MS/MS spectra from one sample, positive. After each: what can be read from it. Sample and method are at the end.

{"Spectrum": "S1", "ParentMz": 332.3299, "Charge": "1+", "mass_to_charge": [58.067, 91.054, 92.059, 149.058, 240.268, 241.270, 242.277, 332.330], "h": [2, 54, 4, 3, 96, 11, 1, 100], "annotation": ["", "C7H7+", "", "", "C16H34N+ loss of C7H8", "", "", "precursor"]}
-> Benzyl-dimethyl-tetradecylammonium, CCCCCCCCCCCCCC[N+](C)(C)Cc1ccccc1 or a close isomer (C23H42N, [M]+). Class: Benzene and substituted derivatives. (p = 0.97). RT = 455 s.
Ranked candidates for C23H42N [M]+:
  Benzyl-dimethyl-tetradecylammonium, CCCCCCCCCCCCCC[N+](C)(C)Cc1ccccc1 (0.97)
  other (0.03)

{"Spectrum": "S2", "ParentMz": 544.3347, "Charge": "1+", "mass_to_charge": [86.096, 104.107, 146.981, 184.071, 339.289, 340.290, 441.237, 475.209, 485.262, 486.266, 487.266, 504.344, 541.328, 544.336], "h": [4, 34, 16, 2, 16, 4, 2, 2, 100, 28, 3, 5, 2, 18], "annotation": ["C5H12N+", "C5H14NO+", "C2H5NaO4P+", "", "", "", "C21H39NaO6P+ loss of C5H13NO", "", "C23H43NaO7P+ loss of C3H9N", "", "", "", "", ""]}
-> Level 3: C26H52NO7P | [M+Na]+ | LPC 18:1 or isomer. Belongs to lysophosphatidylcholine. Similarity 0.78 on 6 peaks. RT = 433 s

{"Spectrum": "S3", "ParentMz": 231.1128, "Charge": "1+", "mass_to_charge": [118.065, 130.066, 143.072, 144.080, 146.060, 154.065, 156.081, 157.088, 158.097, 159.099, 167.072, 168.081, 169.086, 188.072], "h": [4, 20, 49, 16, 9, 12, 16, 10, 100, 13, 4, 32, 6, 4], "annotation": ["C8H8N+ loss of C5H7NO2", "C9H8N+ indolylmethyl (quinolinium)", "", "C10H10N+ loss of C3H5NO2", "C9H8NO+ loss of C4H7NO", "C11H8N+ loss of C2H7NO2", "C11H10N+ loss of C2H5NO2", "", "C11H12N+ loss of C2H3NO2", "", "", "C12H10N+ loss of CH5NO2", "", "C11H10NO2+ loss of C2H5N"]}
-> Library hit: Tetrahydroharman-3-carboxylic acid; C13H14N2O2; [M+H]+; CC1NC(C(=O)O)Cc2c1[nH]c1ccccc21. (Alkaloids and derivatives / Harmala alkaloids). RT = 107 s

{"Spectrum": "S4", "ParentMz": 454.2910, "Charge": "1+", "mass_to_charge": [85.102, 98.985, 109.101, 124.017, 155.009, 173.023, 216.064, 239.236, 257.248, 282.278, 283.282, 313.272, 314.276, 315.279], "h": [2, 1, 1, 1, 3, 2, 2, 2, 1, 16, 4, 100, 19, 3], "annotation": ["", "", "", "", "", "", "", "", "", "C18H36NO+ loss of C3H9O6P", "", "C19H37O3+ loss of C2H8NO4P", "", ""]}
-> Fragments are those of a lysophosphatidylethanolamine. Mass fits LPE 16:0, C21H44NO7P, as [M+H]+. RT = 419 s

{"Spectrum": "S5", "ParentMz": 437.2640, "Charge": "1+", "mass_to_charge": [95.084, 97.102, 98.983, 107.087, 121.103, 123.114, 135.115, 149.130, 155.009, 173.022, 265.250, 339.288, 340.293, 341.295], "h": [6, 5, 8, 8, 8, 5, 7, 8, 12, 5, 5, 100, 29, 4], "annotation": ["C7H11+", "C7H13+", "H4O4P+", "", "C9H13+", "", "C10H15+", "", "C3H8O5P+", "", "C18H33O+ loss of C3H9O6P", "C21H39O3+ loss of H3PO4", "", ""]}
-> Ion C21H42O7P+, likely [M+H]+ of C21H41O7P; structure open. Class: Glycerophospholipids. (p = 0.98). RT = 450 s

{"Spectrum": "S6", "ParentMz": 205.0970, "Charge": "1+", "mass_to_charge": [115.054, 117.059, 118.065, 119.068, 130.065, 132.081, 142.065, 143.073, 144.080, 146.060, 147.063, 159.092, 170.060, 188.070], "h": [19, 14, 97, 7, 19, 34, 25, 52, 51, 100, 7, 16, 19, 15], "annotation": ["C9H7+ loss of C2H6N2O2", "", "C8H8N+ (piece *c1c[nH]c2ccccc12)", "", "C9H8N+ indolylmethyl (quinolinium)", "C9H10N+ (piece *Cc1c[nH]c2ccccc12)", "C10H8N+ loss of CH5NO2", "", "C10H10N+ loss of CH3NO2", "C9H8NO+ loss of C2H5NO", "", "C10H11N2+ tryptophan immonium", "C11H8NO+ loss of H2O + NH3", "C11H10NO2+ loss of NH3"]}
-> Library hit: Tryptophan; C11H12N2O2; [M+H]+; NC(Cc1c[nH]c2ccccc12)C(=O)O. (Indoles and derivatives). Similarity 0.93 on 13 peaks. RT = 50 s

{"Spectrum": "S7", "ParentMz": 231.1118, "Charge": "1+", "mass_to_charge": [84.081, 103.053, 120.080, 129.101, 130.065, 143.071, 144.078, 154.064, 156.080, 157.087, 158.096, 159.099, 168.080, 181.097], "h": [24, 16, 60, 20, 10, 38, 13, 17, 15, 10, 100, 12, 25, 13], "annotation": ["", "", "", "", "C9H8N+ loss of C4H7NO2", "", "", "C11H8N+ loss of C2H7NO2", "C11H10N+ loss of C2H5NO2", "", "C11H12N+ loss of C2H3NO2", "", "C12H10N+ loss of CH5NO2", ""]}
-> [M+H]+ of C13H14N2O2. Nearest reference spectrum Tetrahydroharman-3-carboxylic acid, CC1NC(C(=O)O)Cc2c1[nH]c1ccccc21; the fit is partial, so an isomer is as likely. Compound class: Alkaloids and derivatives / Harmala alkaloids. RT = 157 s

{"Spectrum": "S8", "ParentMz": 120.0807, "Charge": "1+", "mass_to_charge": [77.040, 78.043, 91.055, 92.058, 93.071, 95.050, 96.052, 102.046, 103.054, 104.057, 105.045, 106.047, 118.065, 120.081], "h": [22, 4, 38, 7, 4, 33, 5, 8, 100, 13, 72, 6, 10, 18], "annotation": ["C6H5+ loss of C2H5N", "", "C7H7+ loss of CH3N", "", "", "", "", "", "C8H7+ loss of NH3", "", "", "", "", ""]}
-> Composition C8H10N+; not identified further. (p = 1.00). RT = 29 s

{"Spectrum": "S9", "ParentMz": 524.3682, "Charge": "1+", "mass_to_charge": [86.097, 104.107, 105.106, 125.000, 166.060, 184.072, 185.077, 186.077, 258.111, 341.305, 342.308, 506.358, 507.357, 524.368], "h": [3, 22, 2, 6, 1, 100, 6, 1, 3, 6, 2, 6, 2, 25], "annotation": ["", "C5H14NO+", "", "C2H6O4P+", "", "C5H15NO4P+", "", "", "", "C21H41O3+ loss of C5H14NO4P", "", "C26H53NO6P+ loss of H2O", "", "precursor"]}
-> Level 3: LPC 18:0 | C26H54NO7P | [M+H]+. RT = 459 s

{"Spectrum": "S10", "ParentMz": 304.2986, "Charge": "1+", "mass_to_charge": [91.054, 92.059, 137.059, 212.236, 213.239, 214.243, 304.298], "h": [76, 5, 1, 100, 15, 1, 90], "annotation": ["C7H7+", "", "", "C14H30N+ loss of C7H8", "", "", "precursor"]}
-> Benzododecinium, CCCCCCCCCCCC[N+](C)(C)Cc1ccccc1 or a close isomer (C21H38N, [M]+). Class: Benzene and substituted derivatives. (p = 0.97). RT = 414 s.
Ranked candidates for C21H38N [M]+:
  Benzododecinium, CCCCCCCCCCCC[N+](C)(C)Cc1ccccc1 (0.97)
  other (0.03)

{"Spectrum": "S11", "ParentMz": 526.4307, "Charge": "1+", "mass_to_charge": [89.060, 133.085, 134.092, 177.110, 221.137, 239.150, 327.201, 328.199], "h": [44, 100, 6, 47, 7, 7, 62, 12], "annotation": ["", "", "", "", "", "C10H23O6+", "C14H31O8+ loss of C13H29N", "C13H30NO8+ loss of C14H30"]}
-> Ion C27H60NO8+, likely [M+NH4]+ of C27H56O8; structure open. Class: Organooxygen compounds. (p = 0.97). RT = 489 s.
Ranked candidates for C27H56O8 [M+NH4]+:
  CCCCCCCCCCCCCOCCOCCOCCOCCOCCOCCOCCO (0.19)
  CCCCCCCCCCCC(C)OCCOCCOCCOCCOCCOCCOCCO (in silico) (0.10)
  other (0.71)

{"Spectrum": "S12", "ParentMz": 599.3163, "Charge": "1+", "mass_to_charge": [95.085, 98.983, 135.114, 155.010, 156.014, 173.019, 247.244, 261.036, 265.251, 317.064, 335.068, 339.288, 340.291, 341.297], "h": [2, 4, 2, 11, 1, 4, 1, 3, 7, 2, 3, 100, 24, 3], "annotation": ["", "", "", "C3H8O5P+", "", "C3H10O6P+", "", "", "C18H33O+", "", "", "C21H39O3+", "", ""]}
-> Ion C27H52O12P+, likely [M+H]+ of C27H51O12P; structure open. Class: Glycerophospholipids. (p = 0.99). RT = 417 s

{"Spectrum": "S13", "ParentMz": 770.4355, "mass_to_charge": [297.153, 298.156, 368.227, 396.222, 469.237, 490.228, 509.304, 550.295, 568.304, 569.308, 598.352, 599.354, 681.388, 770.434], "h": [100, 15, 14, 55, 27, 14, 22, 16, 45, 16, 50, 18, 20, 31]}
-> Unknown. RT = 215 s

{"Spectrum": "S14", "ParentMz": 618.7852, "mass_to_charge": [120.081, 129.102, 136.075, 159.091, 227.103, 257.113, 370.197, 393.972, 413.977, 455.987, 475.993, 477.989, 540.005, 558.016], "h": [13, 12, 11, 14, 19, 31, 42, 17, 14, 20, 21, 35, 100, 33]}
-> No annotation. RT = 225 s

{"Spectrum": "S15", "ParentMz": 246.2430, "Charge": "1+", "mass_to_charge": [70.068, 88.077, 106.086, 228.230, 244.209, 246.242], "h": [5, 8, 13, 22, 6, 100], "annotation": ["", "", "", "C14H30NO+ loss of H2O", "", "precursor"]}
-> Composition C14H32NO2+; not identified further. (p = 1.00). RT = 304 s

{"Spectrum": "S16", "ParentMz": 468.3058, "Charge": "1+", "mass_to_charge": [86.096, 104.107, 105.108, 124.999, 184.072, 185.075, 186.074, 211.207, 258.109, 285.239, 450.294, 451.308, 468.307], "h": [4, 23, 2, 7, 100, 8, 2, 1, 3, 6, 6, 1, 14], "annotation": ["C5H12N+", "C5H14NO+", "", "C2H6O4P+", "C5H15NO4P+", "", "", "", "", "C17H33O3+ loss of C5H14NO4P", "C22H45NO6P+ loss of H2O", "", "precursor"]}
-> Level 3: LPC 14:0 | C22H46NO7P | [M+H]+. The spectrum gives chain length, not branching or attachment site. RT = 386 s

{"Spectrum": "S17", "ParentMz": 810.5974, "Charge": "1+", "mass_to_charge": [86.097, 124.998, 146.981, 184.073, 185.077, 207.997, 605.548, 606.555, 627.532, 628.534, 751.526, 752.526, 753.536, 810.596], "h": [2, 2, 15, 100, 4, 2, 6, 3, 11, 6, 11, 6, 1, 20], "annotation": ["", "", "C2H5NaO4P+", "", "", "", "", "", "", "", "C41H77NaO8P+ loss of C3H9N", "C40H76NNaO8P+ loss of C4H10", "", "precursor"]}
-> Composition C44H86NNaO8P+; not identified further. Class: Glycerophospholipids. (p = 0.95). RT = 557 s

{"Spectrum": "S18", "ParentMz": 182.0811, "Charge": "1+", "mass_to_charge": [91.055, 92.058, 95.050, 105.044, 107.050, 118.065, 119.049, 120.053, 122.059, 123.044, 136.076, 137.078, 147.043, 150.054], "h": [100, 5, 47, 14, 22, 8, 62, 6, 7, 61, 84, 5, 9, 23], "annotation": ["C7H7+ benzyl/tropylium", "", "C6H7O+ (piece *c1ccc(O)cc1)", "", "C7H7O+ hydroxybenzyl", "C8H8N+ loss of CH2O2 + H2O", "C8H7O+ loss of CH5NO2", "", "", "C7H7O2+ loss of C2H5NO", "C8H10NO+ tyrosine immonium", "", "C9H7O2+ loss of H2O + NH3", ""]}
-> [M+H]+ of Tyrosine (C9H11NO3); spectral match. NC(Cc1ccc(O)cc1)C(=O)O. Compound class: Carboxylic acids and derivatives. RT = 23 s

{"Spectrum": "S19", "ParentMz": 311.1237, "Charge": "1+", "mass_to_charge": [84.045, 119.049, 120.081, 123.044, 130.050, 136.076, 137.078, 147.044, 165.055, 166.057, 166.087, 182.081, 202.085, 248.091], "h": [14, 19, 13, 40, 9, 100, 7, 24, 56, 6, 6, 12, 15, 8], "annotation": ["C4H6NO+", "C8H7O+ loss of C6H12N2O5", "", "C7H7O2+ loss of C7H12N2O4", "C5H8NO3+ (piece *C(=O)CCC(N)C(=O)O)", "C8H10NO+ tyrosine immonium", "", "C9H7O2+ loss of C5H12N2O4", "C9H9O3+ (piece *C(Cc1ccc(O)cc1)C(=O)O)", "", "", "C9H12NO3+ (piece *NC(Cc1ccc(O)cc1)C(=O)O)", "C12H12NO2+ loss of C2H7NO4", "C13H14NO4+ loss of CH5NO2"]}
-> [M+H]+ of Glutamyltyrosine (C14H18N2O6); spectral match. NC(CCC(=O)NC(Cc1ccc(O)cc1)C(=O)O)C(=O)O. (Carboxylic acids and derivatives). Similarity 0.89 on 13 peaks. RT = 28 s

{"Spectrum": "S20", "ParentMz": 175.1189, "Charge": "1+", "mass_to_charge": [60.057, 70.066, 71.050, 71.070, 84.078, 98.061, 112.085, 114.103, 115.054, 116.070, 130.097, 139.001, 158.094, 175.116], "h": [7, 100, 4, 5, 3, 5, 5, 2, 2, 20, 34, 2, 5, 5], "annotation": ["", "C4H8N+ loss of C2H7N3O2", "C4H7O+ loss of C2H8N4O", "", "", "", "", "", "", "C5H10NO2+ (piece *CCCC(N)C(=O)O)", "C5H12N3O+ loss of CH3NO", "", "C6H12N3O2+ loss of NH3", ""]}
-> Level 2: Arginine | C6H14N4O2 | [M+H]+ | N=C(N)NCCCC(N)C(=O)O. Class: Organic acids and derivatives / Carboxylic acids and derivatives. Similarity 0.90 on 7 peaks. RT = 18 s

{"Spectrum": "S21", "ParentMz": 522.3534, "Charge": "1+", "mass_to_charge": [86.097, 104.107, 105.110, 124.999, 184.072, 185.075, 258.109, 339.288, 340.291, 504.343, 505.346, 522.353], "h": [4, 21, 1, 7, 100, 7, 3, 4, 1, 5, 2, 23], "annotation": ["", "C5H14NO+", "", "C2H6O4P+", "C5H15NO4P+", "", "", "C21H39O3+ loss of C5H14NO4P", "", "C26H51NO6P+ loss of H2O", "", "precursor"]}
-> Level 3: LPC 18:1 | C26H52NO7P | [M+H]+. RT = 432 s

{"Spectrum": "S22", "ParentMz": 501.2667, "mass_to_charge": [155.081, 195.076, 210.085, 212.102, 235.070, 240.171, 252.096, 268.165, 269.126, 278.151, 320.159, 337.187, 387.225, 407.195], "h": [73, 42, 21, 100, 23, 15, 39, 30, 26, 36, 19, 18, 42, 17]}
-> Unassigned. RT = 86 s

{"Spectrum": "S23", "ParentMz": 159.0913, "Charge": "1+", "mass_to_charge": [115.055, 116.052, 117.057, 118.063, 130.065, 131.055, 131.073, 132.081, 133.085, 140.048, 142.064, 143.072, 157.077, 159.092], "h": [71, 11, 100, 11, 97, 6, 13, 75, 8, 9, 22, 17, 10, 11], "annotation": ["C9H7+ loss of CH4N2", "", "", "", "C9H8N+ loss of CH3N", "", "", "C9H10N+ loss of HCN", "", "", "C10H8N+ loss of NH3", "", "", "precursor"]}
-> Ion C10H11N2+, likely [M+H]+ of C10H10N2; structure open. Class: Indoles and derivatives. (p = 0.94). RT = 56 s.
Ranked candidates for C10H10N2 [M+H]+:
  1,2,3,4-tetrahydropyrrolo[2,3-b]indole, c1ccc2c3c([nH]c2c1)NCC3 (0.39)
  3-(aziridin-2-yl)-1H-indole, c1ccc2c(C3CN3)c[nH]c2c1 (0.10)
  2-(1H-indol-3-yl)ethanimine, N=CCc1c[nH]c2ccccc12 (0.06)
  other (0.45)

{"Spectrum": "S24", "ParentMz": 326.3761, "Charge": "1+", "mass_to_charge": [184.201, 186.222, 187.223, 326.378], "h": [2, 15, 1, 100], "annotation": ["", "C12H28N+ loss of C10H20", "", "precursor"]}
-> Didecyl-dimethylammonium, CCCCCCCCCC[N+](C)(C)CCCCCCCCCC or a close isomer (C22H48N, [M]+). Class: Organonitrogen compounds. (p = 0.96). RT = 475 s.
Ranked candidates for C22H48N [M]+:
  Didecyl-dimethylammonium, CCCCCCCCCC[N+](C)(C)CCCCCCCCCC (0.96)
  other (0.04)

{"Spectrum": "S25", "ParentMz": 270.1919, "Charge": "1+", "mass_to_charge": [86.098, 98.060, 112.087, 113.107, 120.080, 138.127, 141.102, 166.123, 183.149, 184.153, 211.144, 212.148, 253.166, 270.193], "h": [5, 19, 6, 9, 11, 9, 17, 11, 71, 8, 100, 9, 6, 26], "annotation": ["C5H12N+ loss of C7H12N4O2", "C5H8NO+ loss of C7H16N4O", "C5H10N3+ loss of C7H14N2O2", "C6H13N2+ loss of C6H11N3O2", "", "C9H16N+ loss of C3H8N4O2", "C7H13N2O+ loss of C5H11N3O", "C10H16NO+ loss of C2H8N4O", "C10H19N2O+ loss of C2H5N3O", "", "C11H19N2O2+ loss of CH5N3", "", "C12H21N4O2+ loss of NH3", "precursor"]}
-> Ion C12H24N5O2+, likely [M+H]+ of C12H23N5O2; structure open. Class: Carboxylic acids and derivatives. (p = 0.95). RT = 44 s.
Ranked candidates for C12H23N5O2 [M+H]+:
  cyclo(L-Leu-Arg), CC(C)CC1NC(=O)C(CCCNC(=N)N)NC1=O (0.44)
  CCC(C)C1NC(=O)C(CCCNC(=N)N)NC1=O (in silico) (0.07)
  other (0.49)

{"Spectrum": "S26", "ParentMz": 166.0862, "Charge": "1+", "mass_to_charge": [84.963, 103.054, 105.044, 120.080, 121.085], "h": [5, 47, 11, 100, 12], "annotation": ["", "C8H7+ loss of CH5NO2", "", "", ""]}
-> Best structure, with high confidence: Phenylalanine, NC(Cc1ccccc1)C(=O)O (C9H11NO2, [M+H]+). Class: Carboxylic acids and derivatives. (p = 0.93). RT = 83 s.
Ranked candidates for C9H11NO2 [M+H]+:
  Phenylalanine, NC(Cc1ccccc1)C(=O)O (0.93)
  other (0.07)

{"Spectrum": "S27", "ParentMz": 496.3379, "Charge": "1+", "mass_to_charge": [86.097, 104.107, 105.110, 124.999, 184.072, 185.075, 258.109, 313.273, 314.276, 478.328, 479.331, 496.338], "h": [4, 21, 1, 8, 100, 7, 3, 6, 1, 4, 1, 18], "annotation": ["C5H12N+", "C5H14NO+", "", "C2H6O4P+", "C5H15NO4P+", "", "", "C19H37O3+ loss of C5H14NO4P", "", "C24H49NO6P+ loss of H2O", "", "precursor"]}
-> Level 3: LPC 16:0 | C24H50NO7P | [M+H]+. Branching and the place of the chain on the backbone are not determined. RT = 422 s

{"Spectrum": "S28", "ParentMz": 286.1418, "Charge": "1+", "mass_to_charge": [115.054, 117.066, 135.043, 136.045, 143.049, 144.053, 151.098, 159.046, 171.042, 173.058, 177.005, 201.053, 202.055, 286.144], "h": [20, 2, 33, 3, 15, 3, 3, 5, 18, 9, 2, 100, 9, 16], "annotation": ["C9H7+ loss of C8H13NO3", "", "C8H7O2+ loss of C9H13NO", "", "C10H7O+ loss of C7H13NO2", "", "", "", "C11H7O2+ loss of C6H13NO", "C11H9O2+ (piece *C=CC=Cc1ccc2c(c1)OCO2)", "", "C12H9O3+ (piece *C(=O)C=CC=Cc1ccc2c(c1)OCO2)", "", "precursor"]}
-> Level 2: Piperine | C17H19NO3 | [M+H]+ | C(=CC=CC(=O)N1CCCCC1)c1ccc2c(c1)OCO2. Belongs to Alkaloids and derivatives. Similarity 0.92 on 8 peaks. RT = 362 s

{"Spectrum": "S29", "ParentMz": 518.3220, "Charge": "1+", "mass_to_charge": [86.096, 104.107, 105.110, 124.999, 184.072, 185.075, 258.108, 335.257, 500.313, 518.322], "h": [3, 21, 1, 7, 100, 6, 3, 3, 4, 16], "annotation": ["", "C5H14NO+", "", "C2H6O4P+", "C5H15NO4P+", "", "", "", "", "precursor"]}
-> Level 3: LPC 18:3 | C26H48NO7P | [M+H]+. The chain is known only by its carbons and double bonds. RT = 391 s

{"Spectrum": "S30", "ParentMz": 485.2853, "Charge": "1+", "mass_to_charge": [95.086, 98.984, 109.104, 155.010, 173.019, 239.236, 247.055, 257.245, 313.273, 314.276, 315.277], "h": [2, 6, 1, 11, 7, 3, 2, 1, 100, 24, 2], "annotation": ["", "", "", "C3H8O5P+", "C3H10O6P+", "C16H31O+", "", "C16H33O2+", "C19H37O3+ loss of C3H9O6P", "", ""]}
-> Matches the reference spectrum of LPG 16:0: C22H45O9P, ion [M+H]+. Compound class: lysophosphatidylglycerol. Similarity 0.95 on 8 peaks. RT = 427 s

{"Spectrum": "S31", "ParentMz": 518.3195, "Charge": "1+", "mass_to_charge": [86.097, 104.107, 105.109, 146.982, 184.073, 313.274, 314.277, 459.246, 460.193, 460.250, 461.251, 478.324, 515.311, 518.320], "h": [5, 36, 3, 18, 27, 26, 6, 100, 2, 24, 4, 4, 2, 11], "annotation": ["C5H12N+", "C5H14NO+", "", "C2H5NaO4P+", "", "C19H37O3+", "", "C21H41NaO7P+ loss of C3H9N", "", "", "", "", "", "precursor"]}
-> C24H50NO7P, [M+Na]+: LPC 16:0 or an isomer (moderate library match). Belongs to lysophosphatidylcholine. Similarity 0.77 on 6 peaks. RT = 422 s

{"Spectrum": "S32", "ParentMz": 658.5058, "Charge": "1+", "mass_to_charge": [87.043, 89.060, 117.084, 133.085, 134.090, 177.112, 221.142, 265.160, 327.200, 459.277, 460.278, 658.504], "h": [4, 31, 3, 100, 5, 45, 4, 4, 4, 48, 7, 9], "annotation": ["C4H7O2+", "C4H9O2+", "", "C6H13O3+", "", "C8H17O4+", "", "C19H21O+", "", "C20H43O11+ loss of C13H29N", "", "precursor"]}
-> Ion C33H72NO11+, likely [M+NH4]+ of C33H68O11; structure open. Class: Organooxygen compounds. (p = 0.92). RT = 484 s.
Ranked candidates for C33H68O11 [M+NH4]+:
  CCCCCCCCCCCC(C)OCCOCCOCCOCCOCCOCCOCCOCCOCCOCCO (0.13)
  C13-Alcohol-10-ethoxylate, CCCCCCCCCCCCCOCCOCCOCCOCCOCCOCCOCCOCCOCCOCCO (0.11)
  other (0.76)

{"Spectrum": "S33", "ParentMz": 480.3067, "Charge": "1+", "mass_to_charge": [95.085, 98.985, 121.099, 135.116, 155.010, 173.021, 265.251, 308.293, 309.297, 313.272, 339.288, 340.291, 341.295, 461.201], "h": [3, 2, 2, 2, 5, 3, 4, 16, 5, 5, 100, 28, 3, 3], "annotation": ["", "", "", "", "C3H8O5P+", "", "", "C20H38NO+ loss of C3H9O6P", "", "C19H37O3+ loss of C4H10NO4P", "C21H39O3+ loss of C2H8NO4P", "", "", ""]}
-> Fragments are those of a lysophosphatidylethanolamine. Mass fits LPE 18:1, C23H46NO7P, as [M+H]+. RT = 429 s

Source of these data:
Source given for the study: food metagenome
Acquired on: maXis
Study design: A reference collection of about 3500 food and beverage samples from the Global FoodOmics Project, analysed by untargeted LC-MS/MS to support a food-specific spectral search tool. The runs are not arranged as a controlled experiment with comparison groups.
This injection: material: food and beverage; extract: ethanol; method: C18 RP-UHPLC, Bruker maXis Impact Q-TOF, positive mode LC-MS/MS
Project: Global Foodomics dataset 3500
Tags: food
